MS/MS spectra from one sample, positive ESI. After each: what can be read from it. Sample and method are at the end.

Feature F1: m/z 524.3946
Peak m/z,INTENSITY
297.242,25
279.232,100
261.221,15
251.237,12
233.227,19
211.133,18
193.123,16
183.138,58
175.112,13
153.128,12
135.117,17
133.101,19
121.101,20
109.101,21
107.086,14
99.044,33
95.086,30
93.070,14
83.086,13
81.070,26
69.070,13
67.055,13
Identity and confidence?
Ion formula probably C30H54NO6+. Another ion of the same compound would help confirm this. Estimated probability 0.69. It comes off at 338 s.
Assigned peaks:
- 297.242: C18H33O3+
- 279.232: C18H31O2+
- 261.221: C18H29O+
- 251.237: C17H31O+
- 233.227: C17H29+
- 211.133: C12H19O3+
- 193.123: C12H17O2+
- 183.138: C11H19O2+
- 175.112: C12H15O+
- 153.128: C10H17O+
- 135.117: C10H15+
- 109.101: C8H13+
- 107.086: C8H11+
- 99.044: C5H7O2+
- 95.086: C7H11+
- 93.070: C7H9+
- 83.086: C6H11+
- 81.070: C6H9+
- 69.070: C5H9+
- 67.055: C5H7+

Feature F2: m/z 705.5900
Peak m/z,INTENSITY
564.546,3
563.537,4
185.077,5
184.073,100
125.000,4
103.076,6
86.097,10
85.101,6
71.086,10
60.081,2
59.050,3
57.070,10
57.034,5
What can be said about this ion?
SM 34:0;O2, C39H81N2O6P, [M+H]+; sphingomyelin by its class-specific fragments. Only the total of carbons and double bonds is known. It comes off at 382 s.
Assigned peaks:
- 184.073: C5H15NO4P+
- 125.000: C2H6O4P+
- 103.076: C5H11O2+
- 86.097: C5H12N+
- 85.101: C6H13+
- 71.086: C5H11+
- 57.070: C4H9+
- 57.034: C3H5O+

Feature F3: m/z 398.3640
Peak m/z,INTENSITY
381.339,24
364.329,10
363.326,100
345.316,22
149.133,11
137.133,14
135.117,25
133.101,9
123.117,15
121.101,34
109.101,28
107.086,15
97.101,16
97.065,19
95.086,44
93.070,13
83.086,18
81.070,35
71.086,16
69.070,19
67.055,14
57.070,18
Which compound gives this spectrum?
Ion C24H48NO3+, likely [M+NH4]+ of C24H44O3; structure open. Estimated probability 0.95. It comes off at 350 s.
Chance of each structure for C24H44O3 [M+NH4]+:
- O=C1CCCCCCCCCCCCCCCCCCC(=O)OCCCC1 (in silico), p=6%
- 21-(oxetan-3-yl)henicos-20-enoic acid, O=C(O)CCCCCCCCCCCCCCCCCCC=CC1COC1, p=3%
- other, p=91%
Assigned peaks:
- 363.326: C24H43O2+ (loss of H2O + NH3)
- 345.316: C24H41O+ (loss of 2 H2O + NH3)
- 149.133: C11H17+
- 137.133: C10H17+
- 135.117: C10H15+
- 123.117: C9H15+
- 109.101: C8H13+
- 107.086: C8H11+
- 97.101: C7H13+
- 97.065: C6H9O+
- 95.086: C7H11+
- 93.070: C7H9+
- 83.086: C6H11+
- 81.070: C6H9+
- 71.086: C5H11+
- 69.070: C5H9+
- 67.055: C5H7+
- 57.070: C4H9+

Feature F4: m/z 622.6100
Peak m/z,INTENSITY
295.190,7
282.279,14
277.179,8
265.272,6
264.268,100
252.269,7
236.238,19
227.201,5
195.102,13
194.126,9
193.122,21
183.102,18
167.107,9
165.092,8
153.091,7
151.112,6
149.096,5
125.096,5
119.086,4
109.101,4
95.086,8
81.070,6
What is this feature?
Cer 18:1;O2/22:0, C40H79NO3, [M+H]+; ceramide by its class-specific fragments. Double-bond positions are not determined. It comes off at 388 s.
Assigned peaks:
- 282.279: C18H36NO+
- 264.268: C18H34N+
- 252.269: C17H34N+
- 236.238: C16H30N+
- 227.201: C14H27O2+
- 193.122: C12H17O2+
- 183.102: C10H15O3+
- 167.107: C10H15O2+
- 165.092: C10H13O2+
- 153.091: C9H13O2+
- 151.112: C10H15O+
- 149.096: C10H13O+
- 119.086: C9H11+
- 109.101: C8H13+
- 95.086: C7H11+
- 81.070: C6H9+

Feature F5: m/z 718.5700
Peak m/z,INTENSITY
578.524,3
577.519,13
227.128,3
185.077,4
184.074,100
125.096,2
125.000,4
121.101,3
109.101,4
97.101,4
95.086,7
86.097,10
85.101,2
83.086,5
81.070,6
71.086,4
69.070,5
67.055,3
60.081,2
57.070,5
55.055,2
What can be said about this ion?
Ion C40H81NO7P+, likely [M+H]+ of C40H80NO7P; structure open. Likely class: Glycerophospholipids. Estimated probability 0.93. It comes off at 326 s.
Assigned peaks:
- 577.519: C37H69O4+
- 184.074: C5H15NO4P+
- 125.000: C2H6O4P+
- 109.101: C8H13+
- 95.086: C7H11+
- 86.097: C5H12N+
- 83.086: C6H11+
- 81.070: C6H9+
- 71.086: C5H11+
- 69.070: C5H9+
- 57.070: C4H9+

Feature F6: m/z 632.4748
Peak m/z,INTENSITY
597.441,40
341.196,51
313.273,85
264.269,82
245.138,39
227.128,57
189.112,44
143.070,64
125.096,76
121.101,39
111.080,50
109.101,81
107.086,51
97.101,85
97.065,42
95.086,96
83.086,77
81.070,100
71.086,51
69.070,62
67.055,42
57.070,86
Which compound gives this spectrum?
Ion formula C34H66NO9+; adduct and structure open. Estimated probability 0.98. It comes off at 353 s.
Assigned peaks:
- 341.196: C18H29O6+
- 313.273: C19H37O3+
- 264.269: C18H34N+
- 245.138: C12H21O5+
- 227.128: C12H19O4+
- 189.112: C9H17O4+
- 143.070: C7H11O3+
- 111.080: C7H11O+
- 109.101: C8H13+
- 107.086: C8H11+
- 97.101: C7H13+
- 97.065: C6H9O+
- 95.086: C7H11+
- 83.086: C6H11+
- 81.070: C6H9+
- 71.086: C5H11+
- 69.070: C5H9+
- 67.055: C5H7+
- 57.070: C4H9+

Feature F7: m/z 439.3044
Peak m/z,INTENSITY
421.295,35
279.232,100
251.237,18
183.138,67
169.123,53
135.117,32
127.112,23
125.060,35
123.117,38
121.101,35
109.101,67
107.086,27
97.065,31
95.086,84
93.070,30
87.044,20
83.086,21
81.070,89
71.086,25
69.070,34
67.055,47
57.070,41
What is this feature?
The ion is best explained as C25H43O6+. It comes off at 325 s.
Assigned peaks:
- 421.295: C25H41O5+ (loss of H2O)
- 279.232: C18H31O2+
- 251.237: C17H31O+
- 183.138: C11H19O2+
- 169.123: C10H17O2+
- 135.117: C10H15+
- 127.112: C8H15O+
- 125.060: C7H9O2+
- 123.117: C9H15+
- 109.101: C8H13+
- 107.086: C8H11+
- 97.065: C6H9O+
- 95.086: C7H11+
- 93.070: C7H9+
- 87.044: C4H7O2+
- 83.086: C6H11+
- 81.070: C6H9+
- 71.086: C5H11+
- 69.070: C5H9+
- 67.055: C5H7+
- 57.070: C4H9+

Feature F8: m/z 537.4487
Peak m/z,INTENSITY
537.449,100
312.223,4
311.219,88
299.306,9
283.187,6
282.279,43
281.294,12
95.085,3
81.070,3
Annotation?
Unassigned. It comes off at 403 s.

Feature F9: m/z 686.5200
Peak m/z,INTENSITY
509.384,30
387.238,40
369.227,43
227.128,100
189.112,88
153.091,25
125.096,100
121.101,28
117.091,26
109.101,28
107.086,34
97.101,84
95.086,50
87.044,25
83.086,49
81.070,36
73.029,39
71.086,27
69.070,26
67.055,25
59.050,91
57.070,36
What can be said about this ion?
Ion formula C38H72NO9+; adduct and structure open. Likely class: Glycerolipids. Estimated probability 0.93. It comes off at 358 s.
Assigned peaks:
- 509.384: C30H53O6+
- 387.238: C20H35O7+
- 369.227: C20H33O6+
- 227.128: C12H19O4+
- 189.112: C9H17O4+
- 153.091: C9H13O2+
- 117.091: C6H13O2+
- 109.101: C8H13+
- 107.086: C8H11+
- 97.101: C7H13+
- 95.086: C7H11+
- 87.044: C4H7O2+
- 83.086: C6H11+
- 81.070: C6H9+
- 73.029: C3H5O2+
- 71.086: C5H11+
- 69.070: C5H9+
- 67.055: C5H7+
- 59.050: C3H7O+
- 57.070: C4H9+

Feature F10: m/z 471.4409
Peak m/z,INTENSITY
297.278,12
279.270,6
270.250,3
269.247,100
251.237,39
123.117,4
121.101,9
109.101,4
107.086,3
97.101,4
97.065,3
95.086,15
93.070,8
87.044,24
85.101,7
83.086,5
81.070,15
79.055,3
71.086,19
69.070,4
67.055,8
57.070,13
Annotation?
Formula only (level 4): C29H58O4, [M+H]+. It comes off at 408 s.
Assigned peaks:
- 297.278: C19H37O2+
- 269.247: C17H33O2+
- 251.237: C17H31O+
- 123.117: C9H15+
- 109.101: C8H13+
- 95.086: C7H11+
- 93.070: C7H9+
- 87.044: C4H7O2+
- 85.101: C6H13+
- 83.086: C6H11+
- 81.070: C6H9+
- 71.086: C5H11+
- 69.070: C5H9+
- 67.055: C5H7+
- 57.070: C4H9+

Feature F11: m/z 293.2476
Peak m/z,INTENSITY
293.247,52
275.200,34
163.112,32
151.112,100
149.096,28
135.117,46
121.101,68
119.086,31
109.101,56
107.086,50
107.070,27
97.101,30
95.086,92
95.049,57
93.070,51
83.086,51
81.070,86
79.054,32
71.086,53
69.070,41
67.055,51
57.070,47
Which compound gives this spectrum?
Ion formula C19H33O2+; adduct and structure open. Estimated probability 0.91. It comes off at 330 s.
Assigned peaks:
- 293.247: C19H33O2+ (precursor)
- 163.112: C11H15O+
- 151.112: C10H15O+
- 149.096: C10H13O+
- 135.117: C10H15+
- 119.086: C9H11+
- 109.101: C8H13+
- 107.086: C8H11+
- 97.101: C7H13+
- 95.086: C7H11+
- 95.049: C6H7O+
- 93.070: C7H9+
- 83.086: C6H11+
- 81.070: C6H9+
- 79.054: C6H7+
- 71.086: C5H11+
- 69.070: C5H9+
- 67.055: C5H7+
- 57.070: C4H9+

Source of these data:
Organism: Homo sapiens
Mass spectrometer: Q Exactive
Clinical group: healthy
Method: C18 positive ESI, Q Exactive
Extract: ethanol-water (9:1)
Material: nasal cavity
Project: Amerindians UrbanizationGradient
